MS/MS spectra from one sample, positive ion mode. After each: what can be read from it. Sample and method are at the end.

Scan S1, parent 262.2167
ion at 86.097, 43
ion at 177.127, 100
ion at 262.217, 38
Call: Ion formula C17H28NO+; adduct and structure open. Eluted at 328 s.
Assigned peaks: m/z 86.097 C5H12N+ | m/z 177.127 C12H17O+ (loss of C5H11N) | m/z 262.217 precursor

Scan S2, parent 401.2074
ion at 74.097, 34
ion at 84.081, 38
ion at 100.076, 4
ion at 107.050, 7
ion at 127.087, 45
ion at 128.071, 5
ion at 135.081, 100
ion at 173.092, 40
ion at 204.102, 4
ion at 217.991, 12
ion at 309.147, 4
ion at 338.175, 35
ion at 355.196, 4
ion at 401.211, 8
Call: C22H29N2O5+; most likely C22H28N2O5 as [M+H]+. No structure assigned. Eluted at 336 s.
Assigned peaks: m/z 74.097 C4H12N+ | m/z 84.081 C5H10N+ | m/z 100.076 C5H10NO+ | m/z 107.050 C7H7O+ | m/z 127.087 C6H11N2O+ | m/z 128.071 C6H10NO2+ | m/z 135.081 C9H11O+ | m/z 173.092 C7H13N2O3+ | m/z 204.102 C12H14NO2+ | m/z 338.175 C21H24NO3+ (loss of CH5NO2) | m/z 401.211 precursor
Ranked candidates for C22H28N2O5 [M+H]+: 21% CC(C)(c1ccc(O)cc1)c1ccc(OC(=O)NCCCCC(N)C(=O)O)cc1 (in silico) | 79% not listed

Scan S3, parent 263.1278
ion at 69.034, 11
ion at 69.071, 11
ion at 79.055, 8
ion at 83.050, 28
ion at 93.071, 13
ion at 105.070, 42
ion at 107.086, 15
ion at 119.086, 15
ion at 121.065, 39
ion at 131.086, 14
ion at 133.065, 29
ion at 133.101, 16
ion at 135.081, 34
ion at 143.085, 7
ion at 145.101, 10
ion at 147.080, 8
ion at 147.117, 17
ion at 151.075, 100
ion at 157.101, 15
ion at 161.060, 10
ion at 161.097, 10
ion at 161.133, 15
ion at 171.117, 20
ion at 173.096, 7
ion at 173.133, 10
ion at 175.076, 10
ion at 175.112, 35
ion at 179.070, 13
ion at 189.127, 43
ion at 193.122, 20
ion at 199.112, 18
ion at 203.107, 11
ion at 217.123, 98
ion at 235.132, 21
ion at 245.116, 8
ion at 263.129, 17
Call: Ion formula C15H19O4+; adduct and structure open. Eluted at 337 s.
Assigned peaks: m/z 69.034 C4H5O+ | m/z 69.071 C5H9+ | m/z 79.055 C6H7+ | m/z 83.050 C5H7O+ | m/z 93.071 C7H9+ | m/z 105.070 C8H9+ | m/z 107.086 C8H11+ | m/z 119.086 C9H11+ | m/z 121.065 C8H9O+ | m/z 131.086 C10H11+ | m/z 133.065 C9H9O+ | m/z 133.101 C10H13+ | m/z 135.081 C9H11O+ | m/z 143.085 C11H11+ | m/z 145.101 C11H13+ | m/z 147.080 C10H11O+ | m/z 147.117 C11H15+ | m/z 151.075 C9H11O2+ | m/z 157.101 C12H13+ | m/z 161.060 C10H9O2+ | m/z 161.097 C11H13O+ | m/z 161.133 C12H17+ | m/z 171.117 C13H15+ (loss of C2H4O4) | m/z 173.096 C12H13O+ (loss of C3H6O3) | m/z 173.133 C13H17+ (loss of C2H2O4) | m/z 175.076 C11H11O2+ (loss of C4H8O2) | m/z 175.112 C12H15O+ (loss of C3H4O3) | m/z 179.070 C10H11O3+ (loss of C5H8O) | m/z 189.127 C13H17O+ (loss of C2H2O3) | m/z 193.122 C12H17O2+ (loss of C3H2O2) | m/z 199.112 C14H15O+ (loss of CH2O2 + H2O) | m/z 203.107 C13H15O2+ (loss of C2H4O2) | m/z 217.123 C14H17O2+ (loss of CH2O2) | m/z 263.129 precursor

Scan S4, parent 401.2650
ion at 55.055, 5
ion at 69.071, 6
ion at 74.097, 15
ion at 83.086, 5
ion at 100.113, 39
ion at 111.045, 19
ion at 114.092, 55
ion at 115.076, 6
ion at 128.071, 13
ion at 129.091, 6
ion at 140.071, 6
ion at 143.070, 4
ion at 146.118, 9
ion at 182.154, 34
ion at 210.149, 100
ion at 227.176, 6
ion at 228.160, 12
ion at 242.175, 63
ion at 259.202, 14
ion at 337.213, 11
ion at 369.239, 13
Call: C20H37N2O6+; most likely C20H36N2O6 as [M+H]+. No structure assigned. Class: Fatty Acyls. Eluted at 344 s.
Assigned peaks: m/z 55.055 C4H7+ | m/z 69.071 C5H9+ | m/z 74.097 C4H12N+ | m/z 83.086 C6H11+ | m/z 100.113 C6H14N+ | m/z 111.045 C6H7O2+ | m/z 114.092 C6H12NO+ | m/z 115.076 C6H11O2+ | m/z 128.071 C6H10NO2+ | m/z 129.091 C7H13O2+ | m/z 140.071 C7H10NO2+ | m/z 143.070 C7H11O3+ | m/z 146.118 C7H16NO2+ | m/z 182.154 C11H20NO+ | m/z 210.149 C12H20NO2+ | m/z 227.176 C12H23N2O2+ | m/z 228.160 C12H22NO3+ | m/z 242.175 C13H24NO3+ | m/z 259.202 C13H27N2O3+ | m/z 337.213 C18H29N2O4+ (loss of C2H8O2) | m/z 369.239 C19H33N2O5+ (loss of CH4O)
Ranked candidates for C20H36N2O6 [M+H]+: 24% COC(=O)CCCCC(=O)NCCCCCCNC(=O)CCCCC(=O)OC | 3% O=C(O)CCCCCC(=O)NCCCCCCNC(=O)CCCCCC(=O)O | 73% not listed

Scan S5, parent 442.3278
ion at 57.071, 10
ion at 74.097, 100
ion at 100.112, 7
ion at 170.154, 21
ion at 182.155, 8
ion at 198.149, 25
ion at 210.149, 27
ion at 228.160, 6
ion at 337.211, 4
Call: C23H44N3O5+; most likely C23H43N3O5 as [M+H]+. No structure assigned. Eluted at 348 s.
Assigned peaks: m/z 57.071 C4H9+ | m/z 74.097 C4H12N+ | m/z 100.112 C6H14N+ | m/z 170.154 C10H20NO+ | m/z 182.155 C11H20NO+ | m/z 198.149 C11H20NO2+ | m/z 210.149 C12H20NO2+ | m/z 228.160 C12H22NO3+

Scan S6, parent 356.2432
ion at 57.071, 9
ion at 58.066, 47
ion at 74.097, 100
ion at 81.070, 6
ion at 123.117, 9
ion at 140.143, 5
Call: Ion formula C19H34NO5+; adduct and structure open. Eluted at 359 s.
Assigned peaks: m/z 57.071 C4H9+ | m/z 58.066 C3H8N+ | m/z 74.097 C4H12N+ | m/z 81.070 C6H9+ | m/z 123.117 C9H15+ | m/z 140.143 C9H18N+

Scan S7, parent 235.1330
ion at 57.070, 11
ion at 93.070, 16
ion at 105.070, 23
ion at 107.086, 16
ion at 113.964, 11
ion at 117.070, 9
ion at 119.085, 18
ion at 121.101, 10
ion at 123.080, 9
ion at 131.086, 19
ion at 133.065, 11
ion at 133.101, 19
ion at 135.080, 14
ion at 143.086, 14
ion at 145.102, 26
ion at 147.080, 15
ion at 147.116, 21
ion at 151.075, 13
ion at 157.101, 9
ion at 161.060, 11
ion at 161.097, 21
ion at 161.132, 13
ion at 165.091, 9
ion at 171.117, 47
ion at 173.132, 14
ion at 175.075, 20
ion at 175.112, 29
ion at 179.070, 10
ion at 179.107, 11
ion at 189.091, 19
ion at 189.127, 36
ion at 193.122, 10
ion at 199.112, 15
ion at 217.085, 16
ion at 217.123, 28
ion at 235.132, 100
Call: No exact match. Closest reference: Damsin, C=C1C(=O)OC2C1CCC(C)C1CCC(=O)C12C ([M+H]+ 249.1485), shifted by -14.0157 (-CH2). Likely C14H18O3, observed as [M+H]+. Treat the relationship as a lead only. Eluted at 364 s.
Assigned peaks: m/z 93.070 C7H9+ | m/z 105.070 C8H9+ | m/z 107.086 C8H11+ | m/z 117.070 C9H9+ | m/z 119.085 C9H11+ | m/z 121.101 C9H13+ | m/z 123.080 C8H11O+ | m/z 131.086 C10H11+ | m/z 133.065 C9H9O+ | m/z 133.101 C10H13+ | m/z 135.080 C9H11O+ | m/z 143.086 C11H11+ (loss of C3H8O3) | m/z 145.102 C11H13+ (loss of C3H6O3) | m/z 147.080 C10H11O+ (loss of C4H8O2) | m/z 147.116 C11H15+ (loss of C3H4O3) | m/z 157.101 C12H13+ (loss of C2H6O3) | m/z 161.060 C10H9O2+ (loss of C4H10O) | m/z 161.097 C11H13O+ (loss of C3H6O2) | m/z 161.132 C12H17+ (loss of C2H2O3) | m/z 171.117 C13H15+ (loss of CH2O2 + H2O) | m/z 173.132 C13H17+ (loss of CH2O3) | m/z 175.075 C11H11O2+ (loss of C3H8O) | m/z 175.112 C12H15O+ (loss of C2H4O2) | m/z 189.091 C12H13O2+ (loss of C2H6O) | m/z 189.127 C13H17O+ (loss of CH2O2) | m/z 199.112 C14H15O+ (loss of 2 H2O) | m/z 217.123 C14H17O2+ (loss of H2O) | m/z 235.132 precursor

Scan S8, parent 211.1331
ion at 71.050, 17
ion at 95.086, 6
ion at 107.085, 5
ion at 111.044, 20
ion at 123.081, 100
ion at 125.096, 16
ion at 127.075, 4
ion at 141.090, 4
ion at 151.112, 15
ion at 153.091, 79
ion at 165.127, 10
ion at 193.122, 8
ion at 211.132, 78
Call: Ion formula C12H19O3+; adduct and structure open. Eluted at 367 s.
Assigned peaks: m/z 71.050 C4H7O+ | m/z 95.086 C7H11+ | m/z 107.085 C8H11+ | m/z 111.044 C6H7O2+ | m/z 123.081 C8H11O+ (loss of C4H8O2) | m/z 125.096 C8H13O+ (loss of C4H6O2) | m/z 127.075 C7H11O2+ (loss of C5H8O) | m/z 151.112 C10H15O+ (loss of C2H4O2) | m/z 153.091 C9H13O2+ (loss of C3H6O) | m/z 165.127 C11H17O+ (loss of CH2O2) | m/z 211.132 precursor

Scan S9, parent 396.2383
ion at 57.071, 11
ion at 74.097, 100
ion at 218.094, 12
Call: Ion formula C21H34NO6+; adduct and structure open. Another ion of the same compound would help confirm this. Eluted at 367 s.
Assigned peaks: m/z 57.071 C4H9+ | m/z 74.097 C4H12N+ | m/z 218.094 C13H14O3+•

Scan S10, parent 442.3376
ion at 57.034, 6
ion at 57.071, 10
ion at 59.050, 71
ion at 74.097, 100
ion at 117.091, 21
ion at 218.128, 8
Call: Ion formula C21H48NO8+; adduct and structure open. Class: Organooxygen compounds. Eluted at 372 s.
Assigned peaks: m/z 57.034 C3H5O+ | m/z 57.071 C4H9+ | m/z 59.050 C3H7O+ | m/z 117.091 C6H13O2+

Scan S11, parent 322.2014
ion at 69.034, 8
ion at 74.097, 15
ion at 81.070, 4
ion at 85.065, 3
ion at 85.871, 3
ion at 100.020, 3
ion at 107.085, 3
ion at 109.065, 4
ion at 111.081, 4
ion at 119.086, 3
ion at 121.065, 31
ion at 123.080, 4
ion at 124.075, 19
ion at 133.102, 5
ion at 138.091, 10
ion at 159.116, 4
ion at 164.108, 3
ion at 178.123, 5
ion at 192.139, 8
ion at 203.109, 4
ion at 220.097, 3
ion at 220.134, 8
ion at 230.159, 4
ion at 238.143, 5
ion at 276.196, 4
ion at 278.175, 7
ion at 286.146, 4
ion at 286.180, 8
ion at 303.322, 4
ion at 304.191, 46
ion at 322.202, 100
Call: Ion formula C18H28NO4+; adduct and structure open. Eluted at 377 s.
Assigned peaks: m/z 69.034 C4H5O+ | m/z 74.097 C4H12N+ | m/z 81.070 C6H9+ | m/z 85.065 C5H9O+ | m/z 107.085 C8H11+ | m/z 109.065 C7H9O+ | m/z 111.081 C7H11O+ | m/z 119.086 C9H11+ | m/z 121.065 C8H9O+ | m/z 123.080 C8H11O+ | m/z 124.075 C7H10NO+ | m/z 133.102 C10H13+ | m/z 138.091 C8H12NO+ | m/z 164.108 C10H14NO+ | m/z 178.123 C11H16NO+ | m/z 192.139 C12H18NO+ | m/z 220.097 C12H14NO3+ | m/z 220.134 C13H18NO2+ | m/z 276.196 C17H26NO2+ (loss of CH2O2) | m/z 278.175 C16H24NO3+ (loss of C2H4O) | m/z 286.180 C18H24NO2+ (loss of 2 H2O) | m/z 304.191 C18H26NO3+ (loss of H2O) | m/z 322.202 precursor

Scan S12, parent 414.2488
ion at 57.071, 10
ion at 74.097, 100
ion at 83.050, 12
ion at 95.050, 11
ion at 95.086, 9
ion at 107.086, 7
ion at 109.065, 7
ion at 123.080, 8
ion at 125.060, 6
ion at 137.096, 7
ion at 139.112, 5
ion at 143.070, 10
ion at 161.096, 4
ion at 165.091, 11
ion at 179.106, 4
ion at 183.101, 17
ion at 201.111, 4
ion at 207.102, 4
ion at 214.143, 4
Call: Ion formula C21H36NO7+; adduct and structure open. Eluted at 377 s.
Assigned peaks: m/z 57.071 C4H9+ | m/z 74.097 C4H12N+ | m/z 83.050 C5H7O+ | m/z 95.050 C6H7O+ | m/z 95.086 C7H11+ | m/z 107.086 C8H11+ | m/z 109.065 C7H9O+ | m/z 123.080 C8H11O+ | m/z 125.060 C7H9O2+ | m/z 137.096 C9H13O+ | m/z 139.112 C9H15O+ | m/z 143.070 C7H11O3+ | m/z 161.096 C11H13O+ | m/z 165.091 C10H13O2+ | m/z 183.101 C10H15O3+ | m/z 207.102 C12H15O3+

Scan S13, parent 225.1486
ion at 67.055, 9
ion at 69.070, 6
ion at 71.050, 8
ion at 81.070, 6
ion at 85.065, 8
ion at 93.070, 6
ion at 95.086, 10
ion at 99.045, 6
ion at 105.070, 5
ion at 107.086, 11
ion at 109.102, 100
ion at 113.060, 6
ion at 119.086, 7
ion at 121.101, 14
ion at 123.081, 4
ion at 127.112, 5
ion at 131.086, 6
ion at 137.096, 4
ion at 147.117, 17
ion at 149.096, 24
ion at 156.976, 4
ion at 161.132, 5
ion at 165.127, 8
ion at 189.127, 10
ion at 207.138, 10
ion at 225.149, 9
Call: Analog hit: 7-methylidene-10-oxo-4-propan-2-ylundec-5-enoic acid | C=C(C=CC(CCC(=O)O)C(C)C)CCC(C)=O | [M+H]+ | delta -28.0313 | -C2H4. Ion C13H21O3+, neutral C13H20O3. The formula is firmer than the structure. Eluted at 379 s.
Assigned peaks: m/z 67.055 C5H7+ | m/z 69.070 C5H9+ | m/z 81.070 C6H9+ | m/z 85.065 C5H9O+ | m/z 93.070 C7H9+ | m/z 95.086 C7H11+ | m/z 99.045 C5H7O2+ | m/z 105.070 C8H9+ | m/z 107.086 C8H11+ | m/z 109.102 C8H13+ | m/z 113.060 C6H9O2+ | m/z 119.086 C9H11+ | m/z 121.101 C9H13+ | m/z 123.081 C8H11O+ | m/z 127.112 C8H15O+ (loss of C5H6O2) | m/z 131.086 C10H11+ (loss of C3H10O3) | m/z 137.096 C9H13O+ (loss of C4H8O2) | m/z 147.117 C11H15+ (loss of C2H6O3) | m/z 149.096 C10H13O+ (loss of C3H8O2) | m/z 161.132 C12H17+ (loss of CH2O2 + H2O) | m/z 165.127 C11H17O+ (loss of C2H4O2) | m/z 189.127 C13H17O+ (loss of 2 H2O) | m/z 207.138 C13H19O2+ (loss of H2O) | m/z 225.149 precursor

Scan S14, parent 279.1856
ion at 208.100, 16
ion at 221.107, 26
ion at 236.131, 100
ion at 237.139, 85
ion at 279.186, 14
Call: C19H23N2+; most likely C19H22N2 as [M+H]+. No structure assigned. Eluted at 381 s.
Assigned peaks: m/z 208.100 C14H12N2+• | m/z 221.107 C15H13N2+ (loss of C4H10) | m/z 236.131 C16H16N2+• | m/z 237.139 C16H17N2+ (loss of C3H6) | m/z 279.186 precursor
Ranked candidates for C19H22N2 [M+H]+: 10% CCN(c1ccc(-c2cc3ccccc3[nH]2)cc1)C(C)C (in silico) | 90% not listed

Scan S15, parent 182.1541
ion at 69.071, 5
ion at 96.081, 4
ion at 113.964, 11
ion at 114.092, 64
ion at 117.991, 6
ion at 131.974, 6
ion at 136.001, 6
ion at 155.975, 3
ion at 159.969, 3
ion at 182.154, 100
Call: Ion formula C11H20NO+; adduct and structure open. Eluted at 382 s.
Assigned peaks: m/z 69.071 C5H9+ | m/z 96.081 C6H10N+ (loss of C5H10O) | m/z 114.092 C6H12NO+ (loss of C5H8) | m/z 182.154 precursor
Ranked candidates: 12% N-cyclopentylcyclopentanecarboxamide, O=C(NC1CCCC1)C1CCCC1 as [M+H]+ | 8% 1-cyclopentylazepan-2-one, O=C1CCCCCN1C1CCCC1 as [M+H]+ | 3% 6-(cyclopentylamino)hexanoic acid, O=C(O)CCCCCNC1CCCC1 as [M+H-H2O]+ | 77% not listed

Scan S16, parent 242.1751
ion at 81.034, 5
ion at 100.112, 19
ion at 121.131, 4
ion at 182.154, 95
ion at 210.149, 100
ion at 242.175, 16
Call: C13H24NO3+; most likely C13H23NO3 as [M+H]+. No structure assigned. Eluted at 384 s.
Assigned peaks: m/z 81.034 C5H5O+ | m/z 100.112 C6H14N+ | m/z 182.154 C11H20NO+ (loss of C2H4O2) | m/z 210.149 C12H20NO2+ (loss of CH4O) | m/z 242.175 precursor

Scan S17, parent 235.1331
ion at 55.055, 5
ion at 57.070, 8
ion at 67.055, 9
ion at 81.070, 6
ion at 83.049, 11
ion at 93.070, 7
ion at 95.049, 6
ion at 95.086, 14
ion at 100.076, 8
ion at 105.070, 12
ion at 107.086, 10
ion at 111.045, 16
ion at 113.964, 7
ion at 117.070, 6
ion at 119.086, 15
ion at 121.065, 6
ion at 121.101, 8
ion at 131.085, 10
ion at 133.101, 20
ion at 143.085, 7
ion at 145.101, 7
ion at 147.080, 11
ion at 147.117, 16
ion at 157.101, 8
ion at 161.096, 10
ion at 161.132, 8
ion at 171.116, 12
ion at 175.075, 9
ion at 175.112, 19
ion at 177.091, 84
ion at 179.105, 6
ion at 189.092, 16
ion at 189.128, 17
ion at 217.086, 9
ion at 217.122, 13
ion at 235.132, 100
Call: C14H19O3+; most likely C14H18O3 as [M+H]+. No structure assigned. Eluted at 385 s.
Assigned peaks: m/z 55.055 C4H7+ | m/z 57.070 C4H9+ | m/z 67.055 C5H7+ | m/z 81.070 C6H9+ | m/z 83.049 C5H7O+ | m/z 93.070 C7H9+ | m/z 95.049 C6H7O+ | m/z 95.086 C7H11+ | m/z 105.070 C8H9+ | m/z 107.086 C8H11+ | m/z 111.045 C6H7O2+ | m/z 117.070 C9H9+ | m/z 119.086 C9H11+ | m/z 121.065 C8H9O+ | m/z 121.101 C9H13+ | m/z 131.085 C10H11+ | m/z 133.101 C10H13+ | m/z 143.085 C11H11+ (loss of C3H8O3) | m/z 145.101 C11H13+ (loss of C3H6O3) | m/z 147.080 C10H11O+ (loss of C4H8O2) | m/z 147.117 C11H15+ (loss of C3H4O3) | m/z 157.101 C12H13+ (loss of C2H6O3) | m/z 161.096 C11H13O+ (loss of C3H6O2) | m/z 161.132 C12H17+ (loss of C2H2O3) | m/z 175.075 C11H11O2+ (loss of C3H8O) | m/z 175.112 C12H15O+ (loss of C2H4O2) | m/z 177.091 C11H13O2+ (loss of C3H6O) | m/z 189.092 C12H13O2+ (loss of C2H6O) | m/z 189.128 C13H17O+ (loss of CH2O2) | m/z 235.132 precursor

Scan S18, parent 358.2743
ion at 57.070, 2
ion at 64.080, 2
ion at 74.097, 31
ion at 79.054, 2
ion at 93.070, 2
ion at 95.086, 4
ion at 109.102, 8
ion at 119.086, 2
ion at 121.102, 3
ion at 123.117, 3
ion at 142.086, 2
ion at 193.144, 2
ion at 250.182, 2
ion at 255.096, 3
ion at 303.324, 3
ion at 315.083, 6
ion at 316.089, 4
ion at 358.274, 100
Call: Ion formula C23H36NO2+; adduct and structure open. Eluted at 388 s.
Assigned peaks: m/z 57.070 C4H9+ | m/z 74.097 C4H12N+ | m/z 79.054 C6H7+ | m/z 93.070 C7H9+ | m/z 95.086 C7H11+ | m/z 109.102 C8H13+ | m/z 119.086 C9H11+ | m/z 121.102 C9H13+ | m/z 123.117 C9H15+ | m/z 358.274 precursor

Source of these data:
Source given for the study: environmental samples
Mass spectrometer: Q Exactive
Material: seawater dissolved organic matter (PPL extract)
Method: LC-MS/MS positive mode, Q Exactive
Setting: shipboard incubation experiment
Project: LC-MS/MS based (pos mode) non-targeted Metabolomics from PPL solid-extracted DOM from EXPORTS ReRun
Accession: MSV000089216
